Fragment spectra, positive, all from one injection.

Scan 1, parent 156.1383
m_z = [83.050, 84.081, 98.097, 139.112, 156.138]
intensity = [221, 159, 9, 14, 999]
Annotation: The ion is C9H18NO+. It comes off at 54 s.
Annotated peaks: m/z 83.050 C5H7O+ (loss of C4H11N) | m/z 84.081 C5H10N+ (loss of C4H8O) | m/z 98.097 C6H12N+ (loss of C3H6O) | m/z 139.112 C9H15O+ (loss of NH3) | m/z 156.138 C9H18NO+ precursor

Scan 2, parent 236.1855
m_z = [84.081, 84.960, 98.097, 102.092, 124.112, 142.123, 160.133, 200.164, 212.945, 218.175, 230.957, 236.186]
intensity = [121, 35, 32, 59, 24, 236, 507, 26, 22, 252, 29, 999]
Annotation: Ion C11H26NO4+, likely [M+H]+ of C11H25NO4; structure open. Likely class: Organooxygen compounds. It comes off at 56 s.
Annotated peaks: m/z 84.081 C5H10N+ (loss of C6H16O4) | m/z 98.097 C6H12N+ (loss of C5H14O4) | m/z 102.092 C5H12NO+ (loss of C6H14O3) | m/z 124.112 C8H14N+ (loss of C3H12O4) | m/z 142.123 C8H16NO+ (loss of C3H10O3) | m/z 160.133 C8H18NO2+ (loss of C3H8O2) | m/z 200.164 C11H22NO2+ (loss of 2 H2O) | m/z 218.175 C11H24NO3+ (loss of H2O) | m/z 236.186 C11H26NO4+ precursor

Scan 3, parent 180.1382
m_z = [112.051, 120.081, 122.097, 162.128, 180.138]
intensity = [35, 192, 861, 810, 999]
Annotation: The ion is C11H18NO+. It comes off at 112 s.
Annotated peaks: m/z 120.081 C8H10N+ (loss of C3H8O) | m/z 122.097 C8H12N+ (loss of C3H6O) | m/z 162.128 C11H16N+ (loss of H2O) | m/z 180.138 C11H18NO+ precursor

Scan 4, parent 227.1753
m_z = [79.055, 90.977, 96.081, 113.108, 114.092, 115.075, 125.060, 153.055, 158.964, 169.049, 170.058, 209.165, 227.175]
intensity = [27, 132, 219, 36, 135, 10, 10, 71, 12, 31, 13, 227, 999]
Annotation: The ion is C12H23N2O2+. It comes off at 144 s.
Annotated peaks: m/z 79.055 C6H7+ (loss of C6H16N2O2) | m/z 96.081 C6H10N+ (loss of C6H13NO2) | m/z 113.108 C6H13N2+ (loss of C6H10O2) | m/z 114.092 C6H12NO+ (loss of C6H11NO) | m/z 115.075 C6H11O2+ (loss of C6H12N2) | m/z 125.060 C7H9O2+ (loss of C5H14N2) | m/z 209.165 C12H21N2O+ (loss of H2O) | m/z 227.175 C12H23N2O2+ precursor

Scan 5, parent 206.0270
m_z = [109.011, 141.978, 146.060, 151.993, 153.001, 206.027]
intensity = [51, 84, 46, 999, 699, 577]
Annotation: Tentative composition C10H8NO2S+. This ion alone may not settle the call. It comes off at 165 s.
Annotated peaks: m/z 109.011 C6H5S+ (loss of C4H3NO2) | m/z 146.060 C9H8NO+ (loss of COS) | m/z 151.993 C7H4O2S+• | m/z 153.001 C7H5O2S+ (loss of C3H3N) | m/z 206.027 C10H8NO2S+ precursor

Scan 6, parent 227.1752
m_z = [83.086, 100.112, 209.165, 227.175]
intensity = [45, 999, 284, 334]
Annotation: The ion is C12H23N2O2+. It comes off at 168 s.
Annotated peaks: m/z 83.086 C6H11+ (loss of C6H12N2O2) | m/z 100.112 C6H14N+ (loss of C6H9NO2) | m/z 209.165 C12H21N2O+ (loss of H2O) | m/z 227.175 C12H23N2O2+ precursor

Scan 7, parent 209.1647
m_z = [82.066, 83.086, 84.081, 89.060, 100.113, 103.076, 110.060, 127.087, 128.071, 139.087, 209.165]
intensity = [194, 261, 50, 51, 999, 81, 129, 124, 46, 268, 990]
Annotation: The ion is C12H21N2O+. It comes off at 169 s.
Annotated peaks: m/z 82.066 C5H8N+ (loss of C7H13NO) | m/z 83.086 C6H11+ (loss of C6H10N2O) | m/z 84.081 C5H10N+ (loss of C7H11NO) | m/z 100.113 C6H14N+ (loss of C6H7NO) | m/z 110.060 C6H8NO+ (loss of C6H13N) | m/z 127.087 C6H11N2O+ (loss of C6H10) | m/z 139.087 C7H11N2O+ (loss of C5H10) | m/z 209.165 C12H21N2O+ precursor

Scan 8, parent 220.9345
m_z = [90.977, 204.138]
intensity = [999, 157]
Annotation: No annotation. It comes off at 170 s.

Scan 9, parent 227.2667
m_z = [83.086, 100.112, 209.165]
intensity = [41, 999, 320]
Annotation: No annotation. It comes off at 171 s.

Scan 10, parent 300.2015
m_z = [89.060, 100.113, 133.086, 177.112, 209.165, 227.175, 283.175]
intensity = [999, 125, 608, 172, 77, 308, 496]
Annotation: C12H26O7, seen as [M+NH4]+; assigned to Hexaethylene glycol, OCCOCCOCCOCCOCCOCCO. Likely class: Organooxygen compounds. It comes off at 172 s.
Annotated peaks: m/z 89.060 C4H9O2+ (piece *CCOCCO) | m/z 133.086 C6H13O3+ (piece *CCOCCOCCO) | m/z 283.175 C12H27O7+ (loss of NH3)
Chance of each structure for C12H26O7 [M+NH4]+: 93% Hexaethylene glycol, OCCOCCOCCOCCOCCOCCO | 7% something else

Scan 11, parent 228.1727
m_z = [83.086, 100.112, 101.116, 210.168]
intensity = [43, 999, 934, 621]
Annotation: No confident match or formula. It comes off at 173 s.

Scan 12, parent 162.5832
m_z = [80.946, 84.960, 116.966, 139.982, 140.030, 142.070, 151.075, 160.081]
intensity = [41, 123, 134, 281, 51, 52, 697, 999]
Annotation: Unknown. It comes off at 174 s.

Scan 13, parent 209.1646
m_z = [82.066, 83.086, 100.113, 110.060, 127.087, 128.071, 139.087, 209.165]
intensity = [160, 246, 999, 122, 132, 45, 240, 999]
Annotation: The ion is C12H21N2O+. It comes off at 175 s.
Annotated peaks: m/z 82.066 C5H8N+ (loss of C7H13NO) | m/z 83.086 C6H11+ (loss of C6H10N2O) | m/z 100.113 C6H14N+ (loss of C6H7NO) | m/z 110.060 C6H8NO+ (loss of C6H13N) | m/z 127.087 C6H11N2O+ (loss of C6H10) | m/z 139.087 C7H11N2O+ (loss of C5H10) | m/z 209.165 C12H21N2O+ precursor

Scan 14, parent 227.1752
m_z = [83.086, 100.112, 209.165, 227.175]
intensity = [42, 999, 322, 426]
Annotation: The ion is C12H23N2O2+. It comes off at 176 s.
Annotated peaks: m/z 83.086 C6H11+ (loss of C6H12N2O2) | m/z 100.112 C6H14N+ (loss of C6H9NO2) | m/z 209.165 C12H21N2O+ (loss of H2O) | m/z 227.175 C12H23N2O2+ precursor

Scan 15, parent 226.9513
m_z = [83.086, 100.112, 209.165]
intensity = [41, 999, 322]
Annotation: Not annotated. It comes off at 177 s.

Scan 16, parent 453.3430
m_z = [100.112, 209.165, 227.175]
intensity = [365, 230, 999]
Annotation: The ion is C24H45N4O4+. It comes off at 178 s.
Annotated peaks: m/z 100.112 C6H14N+ | m/z 209.165 C12H21N2O+ | m/z 227.175 C12H23N2O2+

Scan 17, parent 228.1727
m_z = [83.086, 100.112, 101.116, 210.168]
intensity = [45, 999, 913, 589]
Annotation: Unknown. It comes off at 178 s.

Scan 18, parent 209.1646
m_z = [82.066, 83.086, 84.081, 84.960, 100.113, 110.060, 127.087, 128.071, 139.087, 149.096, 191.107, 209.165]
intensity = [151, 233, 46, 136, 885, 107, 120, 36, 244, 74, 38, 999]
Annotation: The ion is C12H21N2O+. It comes off at 181 s.
Annotated peaks: m/z 82.066 C5H8N+ (loss of C7H13NO) | m/z 83.086 C6H11+ (loss of C6H10N2O) | m/z 84.081 C5H10N+ (loss of C7H11NO) | m/z 100.113 C6H14N+ (loss of C6H7NO) | m/z 110.060 C6H8NO+ (loss of C6H13N) | m/z 127.087 C6H11N2O+ (loss of C6H10) | m/z 139.087 C7H11N2O+ (loss of C5H10) | m/z 149.096 C10H13O+ (loss of C2H8N2) | m/z 209.165 C12H21N2O+ precursor

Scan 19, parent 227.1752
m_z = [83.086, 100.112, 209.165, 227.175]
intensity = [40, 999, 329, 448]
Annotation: The ion is C12H23N2O2+. It comes off at 184 s.
Annotated peaks: m/z 83.086 C6H11+ (loss of C6H12N2O2) | m/z 100.112 C6H14N+ (loss of C6H9NO2) | m/z 209.165 C12H21N2O+ (loss of H2O) | m/z 227.175 C12H23N2O2+ precursor

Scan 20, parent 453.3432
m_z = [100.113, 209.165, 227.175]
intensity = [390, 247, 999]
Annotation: The ion is C24H45N4O4+. It comes off at 184 s.
Annotated peaks: m/z 100.113 C6H14N+ | m/z 209.165 C12H21N2O+ | m/z 227.175 C12H23N2O2+

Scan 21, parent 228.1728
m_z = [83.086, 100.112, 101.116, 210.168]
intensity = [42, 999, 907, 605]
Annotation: Unknown. It comes off at 184 s.

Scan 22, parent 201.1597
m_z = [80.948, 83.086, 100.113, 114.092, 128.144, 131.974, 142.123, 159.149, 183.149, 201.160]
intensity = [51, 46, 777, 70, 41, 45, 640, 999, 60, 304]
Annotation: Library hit: N,n'-diacetyl-1,6-diaminohexane; C10H20N2O2; [M+H]+; CC(=O)NCCCCCCNC(C)=O. Class: Organic acids and derivatives > Carboxylic acids and derivatives. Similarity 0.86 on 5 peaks. It comes off at 187 s.
Annotated peaks: m/z 83.086 C6H11+ (loss of C4H10N2O2) | m/z 100.113 C6H14N+ (loss of C4H7NO2) | m/z 142.123 C8H16NO+ (piece *CCCCCCNC(C)=O) | m/z 159.149 C8H19N2O+ (loss of C2H2O) | m/z 183.149 C10H19N2O+ (loss of H2O) | m/z 201.160 C10H21N2O2+ precursor

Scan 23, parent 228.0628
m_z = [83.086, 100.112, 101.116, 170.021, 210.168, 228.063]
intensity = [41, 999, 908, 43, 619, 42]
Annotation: Unknown. It comes off at 188 s.

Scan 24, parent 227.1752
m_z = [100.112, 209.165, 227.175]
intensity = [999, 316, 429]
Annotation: The ion is C12H23N2O2+. It comes off at 189 s.
Annotated peaks: m/z 100.112 C6H14N+ (loss of C6H9NO2) | m/z 209.165 C12H21N2O+ (loss of H2O) | m/z 227.175 C12H23N2O2+ precursor

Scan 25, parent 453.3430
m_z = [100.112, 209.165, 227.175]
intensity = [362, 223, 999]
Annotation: The ion is C24H45N4O4+. It comes off at 190 s.
Annotated peaks: m/z 100.112 C6H14N+ | m/z 209.165 C12H21N2O+ | m/z 227.175 C12H23N2O2+

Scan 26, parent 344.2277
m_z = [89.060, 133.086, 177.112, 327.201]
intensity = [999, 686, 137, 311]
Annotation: C14H30O8, seen as [M+NH4]+; assigned to heptaethylene glycol, OCCOCCOCCOCCOCCOCCOCCO. Likely class: Organooxygen compounds. It comes off at 193 s.
Annotated peaks: m/z 89.060 C4H9O2+ (piece *CCOCCO) | m/z 133.086 C6H13O3+ (piece *CCOCCOCCO) | m/z 177.112 C8H17O4+ (piece *CCOCCOCCOCCO) | m/z 327.201 C14H31O8+ (loss of NH3)
Chance of each structure for C14H30O8 [M+NH4]+: 96% heptaethylene glycol, OCCOCCOCCOCCOCCOCCOCCO | 4% something else

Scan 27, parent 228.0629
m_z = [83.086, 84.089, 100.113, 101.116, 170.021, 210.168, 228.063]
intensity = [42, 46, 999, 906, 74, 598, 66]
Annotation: Not annotated. It comes off at 194 s.

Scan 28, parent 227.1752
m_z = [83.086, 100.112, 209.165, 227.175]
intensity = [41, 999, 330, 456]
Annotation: The ion is C12H23N2O2+. It comes off at 195 s.
Annotated peaks: m/z 83.086 C6H11+ (loss of C6H12N2O2) | m/z 100.112 C6H14N+ (loss of C6H9NO2) | m/z 209.165 C12H21N2O+ (loss of H2O) | m/z 227.175 C12H23N2O2+ precursor

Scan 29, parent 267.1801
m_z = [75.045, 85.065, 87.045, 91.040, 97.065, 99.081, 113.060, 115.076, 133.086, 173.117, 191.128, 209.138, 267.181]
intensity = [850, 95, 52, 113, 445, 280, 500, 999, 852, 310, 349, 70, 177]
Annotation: The ion is C12H27O6+. It comes off at 200 s.
Annotated peaks: m/z 75.045 C3H7O2+ (loss of C9H20O4) | m/z 85.065 C5H9O+ (loss of C7H18O5) | m/z 87.045 C4H7O2+ (loss of C8H20O4) | m/z 91.040 C3H7O3+ (loss of C9H20O3) | m/z 97.065 C6H9O+ (loss of C6H18O5) | m/z 99.081 C6H11O+ (loss of C6H16O5) | m/z 113.060 C6H9O2+ (loss of C6H18O4) | m/z 115.076 C6H11O2+ (loss of C6H16O4) | m/z 133.086 C6H13O3+ (loss of C6H14O3) | m/z 173.117 C9H17O3+ (loss of C3H10O3) | m/z 191.128 C9H19O4+ (loss of C3H8O2) | m/z 209.138 C9H21O5+ (loss of C3H6O) | m/z 267.181 C12H27O6+ precursor

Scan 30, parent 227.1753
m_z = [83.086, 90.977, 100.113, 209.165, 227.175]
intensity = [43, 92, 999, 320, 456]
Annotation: The ion is C12H23N2O2+. It comes off at 201 s.
Annotated peaks: m/z 83.086 C6H11+ (loss of C6H12N2O2) | m/z 100.113 C6H14N+ (loss of C6H9NO2) | m/z 209.165 C12H21N2O+ (loss of H2O) | m/z 227.175 C12H23N2O2+ precursor

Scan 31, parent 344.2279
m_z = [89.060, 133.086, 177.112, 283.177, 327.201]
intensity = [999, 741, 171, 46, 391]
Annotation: C14H30O8, seen as [M+NH4]+; assigned to heptaethylene glycol, OCCOCCOCCOCCOCCOCCOCCO. Likely class: Organooxygen compounds. It comes off at 203 s.
Annotated peaks: m/z 89.060 C4H9O2+ (piece *CCOCCO) | m/z 133.086 C6H13O3+ (piece *CCOCCOCCO) | m/z 177.112 C8H17O4+ (piece *CCOCCOCCOCCO) | m/z 283.177 C12H27O7+ (piece *OCCOCCOCCOCCOCCOCCO) | m/z 327.201 C14H31O8+ (loss of NH3)
Chance of each structure for C14H30O8 [M+NH4]+: 96% heptaethylene glycol, OCCOCCOCCOCCOCCOCCOCCO | 4% something else

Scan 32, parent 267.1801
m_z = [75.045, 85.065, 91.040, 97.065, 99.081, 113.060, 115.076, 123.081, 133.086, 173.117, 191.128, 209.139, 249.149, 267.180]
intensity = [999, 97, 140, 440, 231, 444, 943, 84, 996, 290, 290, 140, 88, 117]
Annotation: Ion C12H27O6+, likely [M+H]+ of C12H26O6; structure open. It comes off at 205 s.
Annotated peaks: m/z 75.045 C3H7O2+ (loss of C9H20O4) | m/z 85.065 C5H9O+ (loss of C7H18O5) | m/z 91.040 C3H7O3+ (loss of C9H20O3) | m/z 97.065 C6H9O+ (loss of C6H18O5) | m/z 99.081 C6H11O+ (loss of C6H16O5) | m/z 113.060 C6H9O2+ (loss of C6H18O4) | m/z 115.076 C6H11O2+ (loss of C6H16O4) | m/z 123.081 C8H11O+ (loss of C4H16O5) | m/z 133.086 C6H13O3+ (loss of C6H14O3) | m/z 173.117 C9H17O3+ (loss of C3H10O3) | m/z 191.128 C9H19O4+ (loss of C3H8O2) | m/z 209.139 C9H21O5+ (loss of C3H6O) | m/z 267.180 C12H27O6+ precursor
Chance of each structure for C12H26O6 [M+H]+: 17% 1-[2,3-bis(2-hydroxypropoxy)propoxy]propan-2-ol, CC(O)COCC(COCC(C)O)OCC(C)O | 7% CC(O)COCC(O)COCC(C)OCC(C)O (in silico) | 4% 3-[2,3-bis(3-hydroxypropoxy)propoxy]propan-1-ol, OCCCOCC(COCCCO)OCCCO | 4% 2-[2,3-bis(2-hydroxypropoxy)propoxy]propan-1-ol, CC(O)COCC(COC(C)CO)OCC(C)O | 68% something else

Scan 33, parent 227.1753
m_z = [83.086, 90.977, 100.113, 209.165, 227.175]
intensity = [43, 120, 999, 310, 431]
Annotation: The ion is C12H23N2O2+. It comes off at 206 s.
Annotated peaks: m/z 83.086 C6H11+ (loss of C6H12N2O2) | m/z 100.113 C6H14N+ (loss of C6H9NO2) | m/z 209.165 C12H21N2O+ (loss of H2O) | m/z 227.175 C12H23N2O2+ precursor

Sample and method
Source given for the study: environmental samples
MS platform: Q Exactive
Preparation in this study: XAD resin in situ extraction of marine sediment; methanol elution; LC-MS/MS on Q Exactive.
Study design: Marine sediment was sampled with XAD resin used for in situ extraction of metabolites, and analysed by LC-MS/MS. Runs include sediment extracts, blanks, process controls and a QC.
Material: marine sediment
Extract: XAD resin in situ extraction
Title: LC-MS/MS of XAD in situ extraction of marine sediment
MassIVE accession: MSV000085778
